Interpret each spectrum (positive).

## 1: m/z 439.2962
- 50-100%: 229.158 [C16H21O+] / 326.211
- 15-50%: 183.152 / 211.147 [C16H19+]
- 4-15%: 86.097 [C5H12N+] / 98.062 / 110.073 / 120.083 [C8H10N+] / 126.057 / 129.105 / 184.155 / 195.117 [C15H15+] / 230.161 / 327.214
- 0-4%: 181.062
Annotation?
C22H39N4O5+; most likely C22H38N4O5 as [M+H]+. No structure assigned. Likely class: Polypeptides. (p = 0.96). tR 3.3 min.
Ranked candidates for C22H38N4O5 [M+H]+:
  CC(C)CC(N)C(=O)N1CCCC1C(=O)N1CCCC1C(=O)NC(CC(C)C)C(=O)O (0.09)
  CCC(C)C(N)C(=O)N1CCCC1C(=O)N1CCCC1C(=O)NC(CC(C)C)C(=O)O (in silico) (0.07)
  CCC(C)C(NC(=O)C1CCCN1C(=O)C1CCCN1C(=O)C(N)CC(C)C)C(=O)O (in silico) (0.04)
  CCC(C)C(N)C(=O)N1CCCC1C(=O)N1CCCC1C(=O)NC(C(=O)O)C(C)CC (in silico) (0.04)
  none of these (0.76)

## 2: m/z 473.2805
- 50-100%: 217.137 / 229.158 [C16H21O+]
- 15-50%: 120.083 / 218.140 / 230.161 / 245.131 / 279.173 / 376.226 / 473.280 [precursor]
- 4-15%: 86.099 / 98.062 [C5H8NO+] / 110.072 [C5H8N3+] / 126.058 / 129.105 / 132.100 / 156.078 / 167.119 [C9H15N2O+] / 183.152 / 187.110 / 195.114 [C10H15N2O2+] / 200.142 [C14H18N+] / 246.135 / 253.129 [C11H17N4O3+] / 263.142 / 360.193 / 377.226 [C24H29N2O2+ (loss of CH8N2O3)]
- 0-4%: 104.054 / 116.071 / 136.078 / 155.085 / 201.122 / 219.142 / 280.176 / 284.126 / 342.187 / 361.195
Identity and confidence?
C25H37N4O5+; most likely C25H36N4O5 as [M+H]+. No structure assigned. Likely class: Polypeptides. (p = 0.98). tR 3.6 min.

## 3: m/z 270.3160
- 50-100%: 270.316 [precursor]
- 15-50%: 186.222 [C12H28N+ (loss of C6H12)]
- 4-15%: 102.127 [C6H16N+] / 130.065 / 168.075 / 187.226
- 0-4%: 74.016 / 74.103 / 103.052 / 112.086 / 121.995 / 122.048 / 123.089 / 128.054 / 131.067 / 132.066 / 133.078 / 138.088 / 140.107 / 143.037 / 152.013 / 155.999 / 162.014 / 167.072 / 175.989 / 177.103 / 184.206 [C12H26N+ (loss of C6H14)] / 198.103 / 209.074 / 209.105 / 210.005 / 216.042 / 224.092 / 239.863 / 251.092 / 256.137
What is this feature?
Ion formula C18H40N+; adduct and structure open. Likely class: Organonitrogen compounds. (p = 0.96). tR 3.7 min.

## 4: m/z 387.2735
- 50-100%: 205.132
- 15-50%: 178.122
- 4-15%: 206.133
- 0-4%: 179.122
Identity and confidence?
Ion formula C20H36N4NaO2+; adduct and structure open. (p = 0.98). tR 3.8 min.

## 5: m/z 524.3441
- 50-100%: 169.135 [C9H17N2O+] / 197.129 [C10H17N2O2+]
- 15-50%: 116.071 [C5H10NO2+] / 185.165 [C10H21N2O+] / 213.161 [C11H21N2O2+] / 312.192 [C15H26N3O4+]
- 4-15%: 86.096 [C5H12N+] / 120.081 [C8H10N+] / 129.103 [C6H13N2O+] / 170.138 / 183.149 [C10H19N2O+] / 198.132 / 211.145 [C11H19N2O2+] / 215.141 / 235.108 [C12H15N2O3+] / 263.142 / 310.210 / 313.194 / 409.285
- 0-4%: 98.063 / 136.074 / 186.171 / 207.115 / 214.161 / 229.154 / 239.212
Best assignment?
C26H46N5O6+; most likely C26H45N5O6 as [M+H]+. No structure assigned. Likely class: Polypeptides. (p = 0.98). tR 3.8 min.
Ranked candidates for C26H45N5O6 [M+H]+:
  CC(C)CC(NC(=O)C(N)C(C)C)C(=O)N1CCCC1C(=O)NC(C(=O)N1CCCC1C(=O)O)C(C)C (0.45)
  CCC(C)C(NC(=O)C(N)C(C)C)C(=O)N1CCCC1C(=O)NC(C(=O)N1CCCC1C(=O)O)C(C)C (in silico) (0.05)
  none of these (0.50)

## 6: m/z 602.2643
- 50-100%: 217.134 [C13H17N2O+]
- 15-50%: 116.072 [C5H10NO2+] / 167.081 [C8H11N2O2+] / 218.138 / 245.131 / 340.131
- 4-15%: 120.081 [C8H10N+] / 215.087 / 243.081 / 246.135 / 257.099 / 263.139 [C14H19N2O3+] / 264.142 / 341.138 / 360.193 / 361.194 / 459.207 / 460.213
- 0-4%: 227.176 / 229.155 / 244.132 / 342.181
Best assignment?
C29H40N5O7S+; most likely C29H39N5O7S as [M+H]+. No structure assigned. (p = 0.96). tR 4.0 min.
Ranked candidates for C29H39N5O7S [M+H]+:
  CSCCC(NC(=O)C1CCC(=O)N1)C(=O)N1CCCC1C(=O)NC(Cc1ccccc1)C(=O)N1CCCC1C(=O)O (in silico) (0.22)
  none of these (0.78)

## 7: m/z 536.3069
- 50-100%: 229.155 [C11H21N2O3+] / 326.207
- 4-15%: 126.056 [C6H8NO2+] / 167.117 [C9H15N2O+] / 183.113 [C9H15N2O2+] / 195.113 [C10H15N2O2+] / 230.158 / 308.162 [C15H22N3O4+] / 327.210
Best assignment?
C26H42N5O7+; most likely C26H41N5O7 as [M+H]+. No structure assigned. Likely class: Polypeptides. (p = 1.00). tR 4.1 min.
Ranked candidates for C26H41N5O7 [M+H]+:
  CCC(C)C(NC(=O)C1CCCN1C(=O)C1CCCN1C(=O)C(NC(=O)C1CCC(=O)N1)C(C)C)C(=O)O (in silico) (0.10)
  CC(C)CC(NC(=O)C1CCCN1C(=O)C1CCCN1C(=O)C(NC(=O)C1CCC(=O)N1)C(C)C)C(=O)O (in silico) (0.06)
  none of these (0.84)

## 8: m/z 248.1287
- 50-100%: 120.082 [C8H10N+] / 160.115
- 15-50%: 103.055 [C8H7+] / 107.050 [C7H7O+] / 110.061 [C6H8NO+] / 128.062 / 143.086 [C11H11+] / 184.112 [C13H14N+ (loss of CH2O2 + H2O)] / 202.125 [C13H16NO+ (loss of CH2O2)] / 206.120 [C12H16NO2+ (loss of C2H2O)]
- 4-15%: 77.044 / 93.074 / 97.068 / 97.992 / 100.081 / 104.063 / 105.074 / 110.083 / 111.068 / 114.057 / 115.054 [C9H7+] / 117.068 / 118.069 / 121.086 / 131.050 [C9H7O+] / 132.050 / 141.071 [C11H9+] / 144.084 / 156.079 / 158.095 [C11H12N+ (loss of C3H6O3)] / 166.087 [C9H12NO2+ (loss of C5H6O)] / 175.117 / 179.021 / 184.148 / 203.125 / 233.089
What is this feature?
Ion formula C14H18NO3+; adduct and structure open. (p = 0.92). tR 4.4 min.

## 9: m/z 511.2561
- 50-100%: 227.119 [C14H15N2O+] / 255.114
- 15-50%: 256.119 / 283.107 [C16H15N2O3+]
- 4-15%: 130.066 [C9H8N+] / 228.124 / 229.156
- 0-4%: 120.080 / 129.106 / 131.069 / 229.120 / 380.153
What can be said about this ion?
C27H35N4O6+; most likely C27H34N4O6 as [M+H]+. No structure assigned. (p = 0.93). tR 4.5 min.

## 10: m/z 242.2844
- 50-100%: 142.160 [C9H20N+] / 242.284 [precursor]
- 15-50%: 100.113 [C6H14N+] / 130.161 [C8H20N+] / 184.208 [C12H26N+ (loss of C4H10)] / 186.222 [C12H28N+ (loss of C4H8)]
- 4-15%: 101.112 / 124.042 / 130.067 / 143.162 / 144.083 / 185.216 / 187.228 / 198.223 [C13H28N+ (loss of C3H8)] / 200.238 [C13H30N+ (loss of C3H6)] / 217.007 / 240.049
- 0-4%: 84.079 / 97.972 / 101.030 / 103.055 / 109.103 / 128.047 / 136.050 / 140.974 / 158.191 / 166.077 / 169.077 / 174.079 / 177.066 / 224.089
What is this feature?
C16H36N, seen as [M]+; assigned to Tetrabutylammonium, CCCC[N+](CCCC)(CCCC)CCCC. Likely class: Organonitrogen compounds. (p = 0.92). tR 4.8 min.
Ranked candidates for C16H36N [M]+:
  Tetrabutylammonium, CCCC[N+](CCCC)(CCCC)CCCC (0.92)
  none of these (0.08)

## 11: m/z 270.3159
- 50-100%: 270.316 [precursor]
- 15-50%: 186.223 [C12H28N+ (loss of C6H12)]
- 4-15%: 102.129 [C6H16N+] / 184.208 [C12H26N+ (loss of C6H14)] / 187.226
- 0-4%: 85.103 [C6H13+] / 108.067 / 114.126 [C7H16N+] / 119.056 / 130.066 / 130.156 / 132.839 / 138.126 / 144.090 / 151.009 / 153.058 / 157.071 / 160.004 / 160.022 / 165.829 / 174.838 / 174.904 / 178.840 / 181.083 / 185.208 / 191.035 / 211.069 / 215.761 / 218.095 / 222.200 / 226.140 / 230.924 / 231.021 / 231.175 / 248.093 / 255.007
Identity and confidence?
Ion formula C18H40N+; adduct and structure open. Likely class: Organonitrogen compounds. (p = 0.96). tR 5.0 min.

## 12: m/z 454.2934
- 50-100%: 313.276 [C19H37O3+]
- 15-50%: 81.072 / 155.012 / 282.280 [C18H36NO+] / 283.274 / 314.281
- 4-15%: 83.086 [C6H11+] / 92.920 / 95.088 / 97.105 / 98.985 [H4O4P+] / 122.022 [C6H4NO2+] / 130.064 [C9H8N+] / 143.083 / 159.972 / 173.025 / 215.097 / 215.149 / 233.069 / 265.017 / 267.196 / 273.106 / 275.262 / 280.055 / 281.911 / 286.268 / 300.036 / 310.121 / 319.101 / 331.210 / 333.107 / 336.168 / 341.241 / 354.167 [C14H29NO7P+] / 358.181 / 384.998
What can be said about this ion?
Lipid: LPE 16:0 (C21H44NO7P, [M+H]+). Branching and the place of the chain on the backbone are not determined. tR 6.4 min.

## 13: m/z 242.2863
- 50-100%: 242.287 [precursor]
- 15-50%: 158.192 [C10H24N+ (loss of C6H12)] / 186.223 [C12H28N+ (loss of C4H8)] / 198.224 [C13H28N+ (loss of C3H8)]
- 4-15%: 93.960 / 98.065 / 100.113 [C6H14N+] / 102.132 / 114.127 [C7H16N+] / 114.956 / 118.065 / 128.144 [C8H18N+] / 142.160 [C9H20N+] / 143.164 / 147.926 / 152.072 / 156.179 / 159.195 / 167.087 / 184.206 [C12H26N+ (loss of C4H10)] / 187.222 / 192.873 / 199.228 / 229.135
- 0-4%: 85.100 [C6H13+] / 100.958 / 115.057 / 116.153 / 123.061 / 133.979 / 141.987 / 154.069 / 181.791 / 185.906 / 206.903 / 208.020
Annotation?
Ion formula C16H36N+; adduct and structure open. Likely class: Organonitrogen compounds. (p = 1.00). tR 8.0 min.

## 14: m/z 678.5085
- 50-100%: 537.486 [C34H65O4+]
- 15-50%: 269.272 / 351.252 [C21H35O4+] / 440.282 [C20H43NO7P+] / 538.493 / 539.484
- 4-15%: 98.105 / 111.118 [C8H15+] / 125.134 [C9H17+] / 145.188 / 151.152 / 165.091 [C10H13O2+] / 178.087 [C10H12NO2+] / 196.005 / 203.084 / 207.209 [C15H27+] / 216.914 / 221.085 / 238.781 / 239.236 [C16H31O+] / 270.317 [C18H40N+] / 282.289 / 282.937 / 316.189 / 328.278 / 350.250 / 353.275 / 378.326 / 409.178 / 535.442 / 536.565 / 537.590 / 538.573 / 541.480 / 586.140 / 676.456
Annotation?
Lipid: PE 31:0 (C36H72NO8P, [M+H]+). tR 8.2 min.

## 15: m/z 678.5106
- 50-100%: 537.494 [C34H65O4+]
- 15-50%: 109.103 / 200.242 / 538.491 / 676.409
- 4-15%: 85.069 / 95.085 [C7H11+] / 96.091 / 111.118 [C8H15+] / 123.124 / 125.131 [C9H17+] / 185.010 / 202.965 / 211.200 / 214.183 / 243.242 / 248.906 / 270.332 / 272.169 / 284.172 / 291.232 [C19H31O2+] / 300.271 [C21H34N+] / 305.001 / 307.182 / 314.278 / 351.256 / 395.152 / 434.256 / 451.321 [C23H48O6P+] / 484.270 / 534.965 / 538.589 / 539.507 [C34H67O4+] / 556.379 / 572.763 / 617.375
Annotation?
phosphatidylethanolamine; PE 31:0; C36H72NO8P; [M+H]+. Sum composition; the individual chains are not resolved. tR 8.5 min.

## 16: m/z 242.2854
- 50-100%: 242.285 [precursor]
- 15-50%: 158.191 [C10H24N+ (loss of C6H12)] / 186.223 [C12H28N+ (loss of C4H8)]
- 4-15%: 102.128 [C6H16N+] / 142.158 [C9H20N+] / 159.195 / 184.210 / 187.222 / 198.222 [C13H28N+ (loss of C3H8)]
- 0-4%: 80.048 / 84.081 / 84.907 / 85.109 / 95.084 / 100.112 [C6H14N+] / 101.114 / 102.031 / 105.071 / 114.125 / 118.067 / 128.144 [C8H18N+] / 129.144 / 142.182 / 144.081 / 154.135 / 157.174 / 159.090 / 161.059 / 186.147 / 188.232 / 196.071 / 198.190 / 199.227 / 201.122 / 225.054 / 225.078
Identity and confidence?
Ion formula C16H36N+; adduct and structure open. Likely class: Organonitrogen compounds. (p = 1.00). tR 9.1 min.

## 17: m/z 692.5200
- 50-100%: 551.502 [C35H67O4+] / 552.503 [C34H66NO4+]
- 15-50%: 97.100 [C7H13+] / 268.266 [C17H34NO+] / 553.505
- 4-15%: 80.057 / 83.087 [C6H11+] / 85.101 [C6H13+] / 95.085 [C7H11+] / 98.106 / 109.102 [C8H13+] / 125.133 [C9H17+] / 135.120 / 137.144 / 141.929 / 190.904 / 200.233 / 204.150 / 208.231 / 231.091 / 253.249 / 282.241 [C17H32NO2+] / 299.030 / 299.243 / 299.273 [C22H35+] / 353.033 / 390.269 / 408.204 / 440.160 / 525.267 / 549.477 / 550.475 / 553.155 / 650.435 / 689.481 / 690.443
Which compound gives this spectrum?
phosphatidylethanolamine; PE 32:0; C37H74NO8P; [M+H]+. tR 9.6 min.

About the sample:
Source given for the study: environmental samples
MS platform: maXis
Preparation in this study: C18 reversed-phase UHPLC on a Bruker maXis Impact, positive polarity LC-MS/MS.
Sample: setting: cave; material: bacterial isolate
Data set: Cave Bacteria Metabolic Profiling
Keywords: Cave Bacteria
